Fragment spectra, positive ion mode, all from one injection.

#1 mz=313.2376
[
43.0546=89
57.0702=32 <C4H9+>
67.0546=21 <C5H7+>
69.0701=23 <C5H9+>
71.0859=21 <C5H11+>
81.0697=27 <C6H9+>
85.1011=100 <C6H13+>
93.0702=21 <C7H9+>
95.0855=51 <C7H11+>
97.1010=16 <C7H13+>
99.0801=21 <C6H11O+>
107.0851=16 <C8H11+>
113.0959=80 <C7H13O+>
121.1010=36 <C9H13+>
139.1118=23 <C9H15O+>
141.1271=23
277.2161=25 <C18H29O2+ (loss of 2 H2O)>
295.2265=20 <C18H31O3+ (loss of H2O)>
]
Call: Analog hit: FA 18:1;O2 | [M+H-H2O]+ | delta +15.9949 | +O. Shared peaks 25, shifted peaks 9. That gives C18H33O4+. Treat the relationship as a lead only.

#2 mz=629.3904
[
109.0995=3
115.0741=4
141.0176=4
143.1068=9 <C8H15O2+>
253.1944=7 <C19H25+>
271.2052=3
297.2541=3
323.2728=4
363.3044=4
381.3144=32
382.3181=4
399.3257=100 <C27H43O2+>
400.3295=11
417.3353=32 <C27H45O3+>
435.3459=7 <C27H47O4+>
453.3592=2
529.2037=5
575.3554=5 <C33H51O8+ (loss of 3 H2O)>
]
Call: Ion C33H57O11+, likely [M+H]+ of C33H56O11; structure open. Likely class: Steroids and steroid derivatives. Confidence 0.96.

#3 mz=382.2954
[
60.0809=31 <C3H10N+>
69.0698=58 <C5H9+>
81.0693=6 <C6H9+>
83.0858=9 <C6H11+>
85.0284=87 <C4H5O2+>
95.0855=7 <C7H11+>
97.1008=8 <C7H13+>
109.1021=25
121.0993=8
123.1167=20 <C9H15+>
139.1120=7 <C9H15O+>
144.1013=11 <C7H14NO2+>
147.1159=9 <C11H15+>
203.1760=8
232.0203=7
241.1428=8 <C13H21O4+>
255.1570=6
382.2940=100 <C22H40NO4+ precursor>
]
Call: Ion formula C22H40NO4+; adduct and structure open. Confidence 1.00.

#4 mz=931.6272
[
337.2520=3
412.2838=29 <C26H38NO3+>
413.2883=2
430.2946=50 <C26H40NO4+>
431.2984=4
448.3051=50 <C26H42NO5+>
449.3081=5
466.3160=100 <C26H44NO6+>
467.3185=8
931.6230=21 <C52H87N2O12+ precursor>
]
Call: Ion formula C52H87N2O12+; adduct and structure open. Confidence 1.00.

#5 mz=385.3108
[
81.0704=15 <C6H9+>
95.0851=15 <C7H11+>
111.0806=16 <C7H11O+>
121.1001=15 <C9H13+>
129.0910=17 <C7H13O2+>
133.1002=15 <C10H13+>
145.1004=19 <C11H13+>
147.1162=16 <C11H15+>
149.1315=14 <C11H17+>
159.1160=15 <C12H15+>
213.1648=14
215.1782=17 <C16H23+>
227.1794=25 <C17H23+>
241.1942=16 <C18H25+>
253.1950=20 <C19H25+>
349.2893=28 <C26H37+ (loss of 2 H2O)>
367.2978=24 <C26H39O+ (loss of H2O)>
385.3093=100 <C26H41O2+ precursor>
]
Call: Ion formula C26H41O2+; adduct and structure open. Confidence 1.00.

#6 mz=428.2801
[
76.0396=43 <C2H6NO2+>
131.0848=10 <C10H11+>
135.1159=10 <C10H15+>
147.1160=9 <C11H15+>
158.0816=14 <C7H12NO3+>
173.1326=8 <C13H17+>
175.1124=11 <C12H15O+>
177.1278=9 <C12H17O+>
217.1577=39 <C15H21O+>
225.1634=9 <C17H21+>
229.1572=12
257.1886=9 <C18H25O+>
292.1903=17 <C17H26NO3+>
317.2257=9 <C24H29+>
335.2355=70 <C24H31O+ (loss of C2H7NO3)>
353.2466=90 <C24H33O2+ (loss of C2H5NO2)>
410.2701=24 <C26H36NO3+ (loss of H2O)>
428.2788=100 <C26H38NO4+ precursor>
]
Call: Ion C26H38NO4+, likely [M+H]+ of C26H37NO4; structure open. Likely class: Steroids and steroid derivatives. Confidence 0.73.
Ranked candidates: CC(CCC(=O)NCC(=O)O)C1CCC2C3C(O)CC4=CC(=O)CCC4(C)C3CCC12C as [M+H-H2O]+: 0.10; CC(CCC(=O)NCC(=O)O)C1CCC2C3C=CC4=CC(=O)CCC4(C)C3CCC12C as [M+H]+ (in silico): 0.08; something else: 0.82

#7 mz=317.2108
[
71.0855=36 <C5H11+>
81.0700=83 <C6H9+>
93.0696=35 <C7H9+>
95.0850=46 <C7H11+>
107.0856=61 <C8H11+>
109.1002=34 <C8H13+>
113.0228=31 <C5H5O3+>
119.0853=55 <C9H11+>
121.1013=100 <C9H13+>
123.1164=51 <C9H15+>
133.1022=47
147.1165=47 <C11H15+>
149.1322=45 <C11H17+>
173.1316=37 <C13H17+>
189.1632=43 <C14H21+>
203.1803=64
243.1487=51
299.2003=46 <C20H27O2+ (loss of H2O)>
]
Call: Ion formula C20H29O3+; adduct and structure open. Confidence 1.00.

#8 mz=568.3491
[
100.0758=2
135.1156=1
215.1791=1
220.1706=1
321.2564=4
338.2824=1
339.2675=13 <C24H35O+>
340.2704=1
356.2945=100 <C24H38NO+>
357.2969=12
374.3053=17 <C24H40NO2+>
375.3108=1
392.3143=5 <C24H42NO3+>
532.3262=5 <C30H46NO7+ (loss of 2 H2O)>
]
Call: Ion C30H50NO9+, likely [M+H]+ of C30H49NO9; structure open. Likely class: Steroids and steroid derivatives. Confidence 0.94.
Ranked candidates for C30H49NO9 [M+H]+: CC(CCC(N)=O)C1CCC2C3CCC4CC(OC5OC(C(=O)O)C(O)C(O)C5O)CCC4(C)C3CC(O)C12C (in silico): 0.20; something else: 0.80

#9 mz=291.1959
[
55.0540=4
57.0707=4 <C4H9+>
79.0547=4 <C6H7+>
81.0690=4
95.0841=5
105.0695=7 <C8H9+>
107.0855=5 <C8H11+>
117.0698=4
119.0845=11 <C9H11+>
123.1157=3
159.1164=3
161.0946=6
175.1114=6 <C12H15O+>
233.1541=3
249.1841=100 <C16H25O2+ (loss of C2H2O)>
250.1851=3
273.1841=7 <C18H25O2+ (loss of H2O)>
291.1944=17 <C18H27O3+ precursor>
]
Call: Ion formula C18H27O3+; adduct and structure open. Confidence 0.99.

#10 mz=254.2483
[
43.0543=17 <C3H7+>
55.0544=80 <C4H7+>
56.0498=100 <C3H6N+>
57.0701=26 <C4H9+>
58.0295=19 <C2H4NO+>
67.0544=43 <C5H7+>
69.0700=62 <C5H9+>
71.0866=23
79.0541=24 <C6H7+>
81.0693=27 <C6H9+>
82.0649=19 <C5H8N+>
83.0853=26 <C6H11+>
86.0603=18 <C4H8NO+>
95.0855=40 <C7H11+>
97.1009=24 <C7H13+>
224.2363=35 <C15H30N+ (loss of CH2O)>
236.2354=39
254.2473=82 <C16H32NO+ precursor>
]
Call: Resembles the [M+H-H2O]+ spectrum of SPB 18:1;O2 (m/z 282.2791); the precursor differs by -C2H4. 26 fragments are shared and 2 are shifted. Ion formula C16H32NO+. Treat the relationship as a lead only.

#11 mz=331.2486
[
43.0545=71 <C3H7+>
57.0700=31 <C4H9+>
69.0705=22 <C5H9+>
81.0698=36 <C6H9+>
85.1010=85 <C6H13+>
93.0692=34 <C7H9+>
95.0857=48 <C7H11+>
99.0802=28 <C6H11O+>
113.0956=100 <C7H13O+>
121.1013=49 <C9H13+>
139.1117=41 <C9H15O+>
147.1161=28 <C11H15+>
165.1272=27 <C11H17O+>
185.1179=36 <C10H17O3+>
247.1320=31
275.1273=62
277.2164=52 <C18H29O2+ (loss of 3 H2O)>
295.2278=53
]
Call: Ion C18H35O5+, likely [M+H]+ of C18H34O5; structure open. Confidence 0.94.

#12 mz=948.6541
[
337.2521=2
412.2843=9 <C26H38NO3+>
430.2937=18 <C26H40NO4+>
448.3052=19 <C26H42NO5+>
449.3060=2
466.3162=100 <C26H44NO6+>
467.3188=9
483.3429=9 <C26H47N2O6+>
913.6113=1
931.6233=67 <C52H87N2O12+ (loss of NH3)>
932.6245=12
948.6464=2 <C52H90N3O12+ precursor>
]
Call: Ion formula C52H90N3O12+; adduct and structure open. Another ion of the same compound would help confirm this. Confidence 0.90.

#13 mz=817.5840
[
337.2522=2
355.2628=55 <C24H35O2+>
356.2655=5
373.2739=100 <C24H37O3+>
374.2769=10
391.2855=4
781.5590=2
799.5700=6 <C48H79O9+ (loss of H2O)>
817.5792=8 <C48H81O10+ precursor>
]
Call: Ion formula C48H81O10+; adduct and structure open. Likely class: Steroids and steroid derivatives. Confidence 1.00.
Ranked candidates for C24H40O5 [2M+H]+: cholic acid, CC(CCC(=O)O)C1CCC2C3C(O)CC4CC(O)CCC4(C)C3CC(O)C12C: 0.30; something else: 0.70

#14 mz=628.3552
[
55.0542=3
57.0702=5 <C4H9+>
69.0698=5 <C5H9+>
71.0854=3
83.0855=14 <C6H11+>
85.1011=4
97.1007=18 <C7H13+>
111.1162=12 <C8H15+>
125.1321=6 <C9H17+>
139.1474=2
141.0180=9 <C6H5O4+>
159.0283=5 <C6H7O5+>
241.2522=24 <C16H33O+>
242.2555=2
259.2629=100 <C16H35O2+>
260.2657=6
417.2836=12 <C22H41O7+>
418.2877=2
]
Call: Ion C28H54NO14+, likely [M+NH4]+ of C28H50O14; structure open. Likely class: Fatty Acyls. Confidence 0.97.

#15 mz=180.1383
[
55.0536=14 <C4H7+>
57.0705=5 <C4H9+>
91.0537=6 <C7H7+ (loss of C4H11NO)>
93.0695=4 <C7H9+ (loss of C4H9NO)>
105.0694=6 <C8H9+ (loss of C3H9NO)>
106.0668=9
107.0727=83 <C7H9N+•>
108.0810=20 <C7H10N+ (loss of C4H8O)>
119.0837=8
120.0800=75 <C8H10N+ (loss of C3H8O)>
124.0748=6 <C7H10NO+ (loss of C4H8)>
132.0824=7
137.0611=5
145.1006=6 <C11H13+ (loss of H2O + NH3)>
147.1035=12 <C10H13N+•>
164.1087=11
165.0907=11
180.1381=100 <C11H18NO+ precursor>
]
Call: Ion formula C11H18NO+; adduct and structure open. Confidence 0.99.

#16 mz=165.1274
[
41.0390=93 <C3H5+>
43.0182=28 <C2H3O+>
57.0345=5
57.0701=58 <C4H9+>
63.9274=8
67.0536=25 <C5H7+ (loss of C6H10O)>
79.0540=16 <C6H7+ (loss of C5H10O)>
81.0688=28 <C6H9+ (loss of C5H8O)>
91.0539=26 <C7H7+ (loss of C4H10O)>
93.0312=5
95.0489=83 <C6H7O+ (loss of C5H10)>
95.0841=16
108.0562=13 <C7H8O+•>
109.0647=100 <C7H9O+ (loss of C4H8)>
111.0434=5
121.0653=6 <C8H9O+ (loss of C3H8)>
123.0810=6 <C8H11O+ (loss of C3H6)>
165.1281=38 <C11H17O+ precursor>
]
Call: Ion formula C11H17O+; adduct and structure open. Confidence 0.99.

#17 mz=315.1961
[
69.0699=74 <C5H9+>
81.0695=31 <C6H9+>
95.0850=38 <C7H11+>
97.0648=31 <C6H9O+>
109.1004=39 <C8H13+>
119.0488=43 <C8H7O+>
121.1007=34 <C9H13+>
135.0802=39 <C9H11O+>
137.0952=100 <C9H13O+>
147.1165=55 <C11H15+>
159.0804=65 <C11H11O+>
161.0963=32 <C11H13O+>
199.1115=40 <C14H15O+>
213.1268=34 <C15H17O+>
223.1117=37
227.1069=41 <C15H15O2+ (loss of C5H12O)>
241.1216=55 <C16H17O2+ (loss of C4H10O)>
297.1848=33 <C20H25O2+ (loss of H2O)>
]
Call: Tentative: 4-Oxoretinoic acid (C20H26O3, [M+H]+), C1CC(=O)C(C)=C(C=CC(C)=CC=CC(C)=CC(=O)O)C1(C)C, or a close isomer.

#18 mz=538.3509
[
60.0811=1
86.0964=6 <C5H12N+>
104.1070=93 <C5H14NO+>
105.1102=2
124.9983=1
184.0732=70 <C5H15NO4P+>
258.1098=2
337.2721=1
520.3391=17 <C26H51NO7P+ (loss of H2O)>
521.3428=3
538.3496=100 <C26H53NO8P+ precursor>
]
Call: [M+H]+ of LPC 18:1;O, C26H52NO8P. Confidence 0.91.

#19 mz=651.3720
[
86.0993=1
101.0617=1
179.0715=1
422.2287=1
422.3041=1
457.3299=1
475.3410=68 <C29H47O5+>
476.3443=5
505.6176=1
563.3400=1
577.6279=1
651.3705=100 <C33H56NaO11+ precursor>
]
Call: Ion C33H56NaO11+, likely [M+Na]+ of C33H56O11; structure open. Likely class: Steroids and steroid derivatives. Confidence 0.94.
Ranked candidates for C33H56O11 [M+Na]+: CC(CC(CC(C)(C)O)OC1OC(C(=O)O)C(O)C(O)C1O)C1CCC2C3C(O)CC4CC(O)CCC4(C)C3CC(O)C12C: 0.10; something else: 0.90

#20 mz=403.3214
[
95.0850=11 <C7H11+>
113.0964=11 <C7H13O+>
121.1018=9 <C9H13+>
129.0903=18 <C7H13O2+>
145.1014=16 <C11H13+>
149.1319=10 <C11H17+>
213.1638=15 <C16H21+>
215.1794=11 <C16H23+>
227.1785=10 <C17H23+>
229.1943=12 <C17H25+>
239.1771=11
253.1946=15
255.2095=13 <C19H27+>
323.2729=10 <C24H35+ (loss of C2H8O3)>
349.2872=22 <C26H37+ (loss of 3 H2O)>
367.2991=20 <C26H39O+ (loss of 2 H2O)>
385.3093=100 <C26H41O2+ (loss of H2O)>
403.3180=10 <C26H43O3+ precursor>
]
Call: Ion formula C26H43O3+; adduct and structure open. Likely class: Steroids and steroid derivatives. Confidence 1.00.

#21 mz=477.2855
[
95.0857=17 <C7H11+>
119.0854=3
121.1001=5 <C9H13+>
135.1158=6 <C10H15+>
141.0175=8 <C6H5O4+>
149.1314=4
163.1449=3
173.1311=3
175.1461=5
187.1466=10
189.1633=4
201.1595=3
227.1797=4 <C17H23+>
283.2413=100 <C21H31+>
284.2426=9
299.1398=3
301.2528=12 <C21H33O+>
460.1875=3
]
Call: Ion formula C27H41O7+; adduct and structure open. Confidence 0.91.
Ranked candidates: CC(OC1OC(C(=O)O)C(O)C(O)C1O)C1CCC2C3CC(O)C4CC(O)CCC4(C)C3CCC12C as [M+H-2H2O]+: 0.18; CC(=O)C1CCC2C3CCC4CC(OC5OC(C(=O)O)C(O)C(O)C5O)CCC4(C)C3CCC12C as [M+H-H2O]+ (in silico): 0.12; something else: 0.70

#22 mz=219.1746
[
55.0545=6 <C4H7+>
57.0702=3 <C4H9+ (piece *C(C)(C)C)>
69.0699=4 <C5H9+>
91.0541=4 <C7H7+ benzyl/tropylium>
105.0702=9 <C8H9+>
107.0859=4 <C8H11+>
119.0853=48 <C9H11+>
121.1010=9 <C9H13+ (loss of C6H10O)>
133.1009=11 <C10H13+ (loss of C5H10O)>
135.1165=4 <C10H15+ (loss of C5H8O)>
147.1170=2 <C11H15+ (loss of C4H8O)>
161.0959=3 <C11H13O+ (loss of C4H10)>
161.1321=5 <C12H17+ (loss of C3H6O)>
175.1478=6 <C13H19+ (loss of C2H4O)>
187.1120=3
188.1197=2
203.1430=76 <C14H19O+ (loss of CH4)>
219.1741=100 <C15H23O+ precursor>
]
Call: [M+H-H2O]+ of 3,5-Di-tert-butyl-4-hydroxybenzyl alcohol (C15H24O2); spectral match. CC(C)(C)c1cc(CO)cc(C(C)(C)C)c1O. (Benzene and substituted derivatives).

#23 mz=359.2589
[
93.0690=6 <C7H9+>
95.0857=6 <C7H11+>
109.1017=5 <C8H13+>
119.0849=7 <C9H11+>
145.1012=7 <C11H13+>
147.1170=5 <C11H15+>
159.1157=12 <C12H15+>
161.1309=7
171.1157=9 <C13H15+>
185.1328=6 <C14H17+>
213.1262=13 <C15H17O+>
213.1618=8
231.1377=8 <C15H19O2+>
279.2119=6
281.2250=15 <C21H29+ (loss of C2H6O3)>
323.2358=14 <C23H31O+ (loss of 2 H2O)>
341.2466=100 <C23H33O2+ (loss of H2O)>
342.2494=6
]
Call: Ion formula C23H35O3+; adduct and structure open. Likely class: Steroids and steroid derivatives. Confidence 1.00.

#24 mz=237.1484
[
43.0180=10 <C2H3O+>
55.0181=13
69.0692=6 <C5H9+>
71.0492=5
73.0287=9 <C3H5O2+>
81.0701=6 <C6H9+>
93.0702=7 <C7H9+>
95.0852=10 <C7H11+>
101.0220=8
107.0855=12 <C8H11+>
109.0642=5 <C7H9O+>
119.0850=5 <C9H11+>
131.0852=6 <C10H11+>
135.0803=67 <C9H11O+>
177.1270=100 <C12H17O+ (loss of C2H4O2)>
181.0862=13 <C10H13O3+ (loss of C4H8)>
191.1424=12 <C13H19O+ (loss of CH2O2)>
237.1480=6 <C14H21O3+ precursor>
]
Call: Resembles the [M+H-H2O]+ spectrum of 5-(6-Methyl-6-hydroxyheptyl)furan-2(5H)-one (CC(C)(O)CCCCCC1C=CC(=O)O1, m/z 195.1380); the precursor differs by +C2H2O. 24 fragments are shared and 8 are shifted. That gives C14H21O3+. The scaffold is a hypothesis.

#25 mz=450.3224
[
76.0394=12 <C2H6NO2+>
135.1168=4
158.0808=6 <C7H12NO3+>
161.1321=3
201.1631=3
211.1484=3
215.1790=7 <C16H23+>
229.1588=4 <C16H21O+>
229.1945=3
243.2098=3
252.1586=3
278.1746=3
304.1901=3
321.2575=14 <C24H33+>
339.2683=28 <C24H35O+>
340.2709=3
414.3005=100 <C26H40NO3+ (loss of 2 H2O)>
415.3031=9
]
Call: Ion formula C26H44NO5+; adduct and structure open. Likely class: Steroids and steroid derivatives. May be an in-source fragment. Confidence 1.00.

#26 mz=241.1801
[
43.0548=27
55.0540=24 <C4H7+>
57.0704=15 <C4H9+>
67.0542=40 <C5H7+>
69.0701=29 <C5H9+>
79.0531=16
81.0697=100 <C6H9+>
83.0852=17 <C6H11+>
85.0651=23 <C5H9O+>
93.0699=41 <C7H9+>
95.0853=73 <C7H11+>
107.0856=28 <C8H11+>
109.1000=20
111.0792=18
121.0993=16
135.1152=13
161.1320=19 <C12H17+ (loss of C2H8O3)>
226.0746=14
]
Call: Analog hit: FA 18:2;O | [M+H]+ | delta -56.0626 | -C4H8. 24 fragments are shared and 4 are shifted. Formula C14H24O3, [M+H]+. The formula is firmer than the structure.

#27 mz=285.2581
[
81.0702=70 <C6H9+>
83.0841=39
93.0704=40 <C7H9+>
95.0857=57 <C7H11+>
97.0999=39
107.0852=51 <C8H11+>
109.1017=56 <C8H13+>
123.1161=42 <C9H15+>
133.1015=50 <C10H13+>
135.1174=44 <C10H15+>
147.1160=44 <C11H15+>
149.1314=75 <C11H17+>
161.1322=52 <C12H17+>
189.1627=100 <C14H21+ (loss of C7H12)>
203.1790=39 <C15H23+ (loss of C6H10)>
238.1110=48
253.1336=45
285.2584=69 <C21H33+ precursor>
]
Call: Ion formula C21H33+; adduct and structure open. Confidence 1.00.
Ranked candidates: pregnanediol, CC(O)C1CCC2C3CCC4CC(O)CCC4(C)C3CCC12C as [M+H-2H2O]+: 0.30; C=C1CCC(=CC=C2CCCC3(C)C(C)CCC23)CC1C as [M+H]+: 0.06; bolasterone m, CC1CC2CC(O)CCC2(C)C2CCC3(C)C(CCC3(C)O)C12 as [M+H-2H2O]+: 0.03; something else: 0.61

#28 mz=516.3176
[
81.0699=54 <C6H9+>
93.0696=59 <C7H9+>
95.0853=72 <C7H11+>
107.0856=68 <C8H11+>
109.1013=73 <C8H13+>
121.1008=63 <C9H13+>
123.1168=40 <C9H15+>
133.1007=38 <C10H13+>
135.1171=80 <C10H15+>
147.1163=57 <C11H15+>
149.1325=64 <C11H17+>
161.1327=51 <C12H17+>
163.1469=39
173.1327=38 <C13H17+>
177.1638=56 <C13H21+>
213.1640=47 <C16H21+>
269.2260=100 <C20H29+>
287.2364=47 <C20H31O+>
]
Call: Ion C26H46NO9+, likely [M+NH4]+ of C26H42O9; structure open. Confidence 0.99.

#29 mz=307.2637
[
43.0546=31 <C3H7+>
57.0695=26 <C4H9+>
69.0694=35 <C5H9+>
81.0698=56 <C6H9+>
93.0703=42 <C7H9+>
95.0853=86 <C7H11+>
107.0858=58 <C8H11+>
109.1011=100 <C8H13+>
119.0863=20 <C9H11+>
121.1010=39 <C9H13+>
123.1162=53 <C9H15+>
127.1115=22 <C8H15O+>
133.1006=20 <C10H13+>
135.1159=31 <C10H15+>
147.1170=31 <C11H15+>
149.1327=64 <C11H17+>
161.1321=21 <C12H17+>
203.1783=34 <C15H23+>
]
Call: Ion C20H35O2+, likely [M+H]+ of C20H34O2; structure open. Confidence 0.81.

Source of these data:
Sample origin: Homo sapiens
Acquired on: 6545 Q-TOF LC/MS
Dose: 50 uL injection
Project: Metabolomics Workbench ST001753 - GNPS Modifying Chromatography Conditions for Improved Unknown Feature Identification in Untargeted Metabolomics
Tags: GNPS
